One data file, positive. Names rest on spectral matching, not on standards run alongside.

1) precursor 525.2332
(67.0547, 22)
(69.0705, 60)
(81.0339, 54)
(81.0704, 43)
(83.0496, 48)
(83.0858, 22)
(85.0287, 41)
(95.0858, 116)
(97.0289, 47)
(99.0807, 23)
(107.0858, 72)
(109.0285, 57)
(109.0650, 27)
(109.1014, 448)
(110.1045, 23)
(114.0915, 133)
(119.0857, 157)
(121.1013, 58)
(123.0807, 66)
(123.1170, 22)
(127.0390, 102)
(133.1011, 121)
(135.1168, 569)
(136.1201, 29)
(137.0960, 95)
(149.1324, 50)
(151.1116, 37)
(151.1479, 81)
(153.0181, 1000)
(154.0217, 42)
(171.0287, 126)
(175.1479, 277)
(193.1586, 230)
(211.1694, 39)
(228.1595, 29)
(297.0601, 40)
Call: C26H36O11, [M+H]+, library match (level 2). SMILES CC1=C(CCC(C)OC2OC(COC(=O)c3cc(O)c(O)c(O)c3)C(O)C(O)C2O)C(C)(C)CC(=O)C1 Ambiguous: CC1=CC(=O)CC(C)(C)C1CCC(C)OC1OC(COC(=O)c2cc(O)c(O)c(O)c2)C(O)C(O)C1O fits too. Eluted at 149 s.
Annotated peaks: 297.0601: C13H13O8+; 211.1694: C13H23O2+; 193.1586: C13H21O+; 175.1479: C13H19+; 171.0287: C7H7O5+; 153.0181: C7H5O4+; 151.1479: C11H19+; 151.1116: C10H15O+; 149.1324: C11H17+; 137.0960: C9H13O+; 127.0390: C6H7O3+; 123.0807: C8H11O+; 119.0857: C9H11+; 109.1014: C8H13+; 109.0650: C7H9O+; 109.0285: C6H5O2+; 107.0858: C8H11+; 99.0807: C6H11O+; 97.0289: C5H5O2+; 95.0858: C7H11+; 85.0287: C4H5O2+; 83.0858: C6H11+; 83.0496: C5H7O+; 81.0704: C6H9+; 81.0339: C5H5O+

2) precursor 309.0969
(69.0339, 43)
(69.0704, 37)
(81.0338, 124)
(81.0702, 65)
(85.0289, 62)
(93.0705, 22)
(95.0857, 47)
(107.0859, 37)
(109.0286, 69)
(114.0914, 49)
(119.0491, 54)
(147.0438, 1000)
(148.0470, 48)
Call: Putatively Glucopyranose, 1-O-[(2E)-3-(2-hydroxyphenyl)-1-oxo-2-propen-1-yl]- (C15H18O8, [M+H-H2O]+): O=C(C=Cc1ccccc1O)OC1OC(CO)C(O)C(O)C1O Isomers are not excluded. Eluted at 198 s.
Annotated peaks: 147.0438: C9H7O2+; 119.0491: C8H7O+; 109.0286: C6H5O2+; 85.0289: C4H5O2+; 81.0338: C5H5O+; 69.0339: C4H5O+

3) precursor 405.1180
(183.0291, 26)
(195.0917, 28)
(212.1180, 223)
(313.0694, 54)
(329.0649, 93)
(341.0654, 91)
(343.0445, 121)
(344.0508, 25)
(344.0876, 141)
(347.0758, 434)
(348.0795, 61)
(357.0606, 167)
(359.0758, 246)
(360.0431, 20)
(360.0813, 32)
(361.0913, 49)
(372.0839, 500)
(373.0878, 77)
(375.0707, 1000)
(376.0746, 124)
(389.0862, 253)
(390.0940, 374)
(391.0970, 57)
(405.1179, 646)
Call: Putatively 5,7-dihydroxy-3,6-dimethoxy-2-(3,4,5-trimethoxyphenyl)-4H-chromen-4-one (C20H20O9, [M+H]+): COc1cc(-c2oc3cc(O)c(OC)c(O)c3c(=O)c2OC)cc(OC)c1OC. Eluted at 259 s.
Annotated peaks: 405.1179: C20H21O9+ (precursor); 390.0940: C19H18O9+•; 389.0862: C19H17O9+ loss of CH4; 375.0707: C18H15O9+ loss of C2H6; 372.0839: C19H16O8+•; 361.0913: C18H17O8+ loss of C2H4O; 359.0758: C18H15O8+ loss of C2H6O; 357.0606: C18H13O8+ loss of C2H8O; 347.0758: C17H15O8+ loss of C3H6O; 343.0445: C17H11O8+ loss of C3H10O; 341.0654: C18H13O7+ loss of C2H8O2; 329.0649: C17H13O7+ loss of C3H8O2; 183.0291: C8H7O5+

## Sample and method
Species: Euphorbiaceae
Acquired on: Q-Exactive Plus
Preparation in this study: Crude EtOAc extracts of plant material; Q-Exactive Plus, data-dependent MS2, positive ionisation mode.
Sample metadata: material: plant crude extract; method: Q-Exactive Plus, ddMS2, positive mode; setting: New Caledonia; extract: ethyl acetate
Study: New Caledonian Euphorbiaceae part1
Accession: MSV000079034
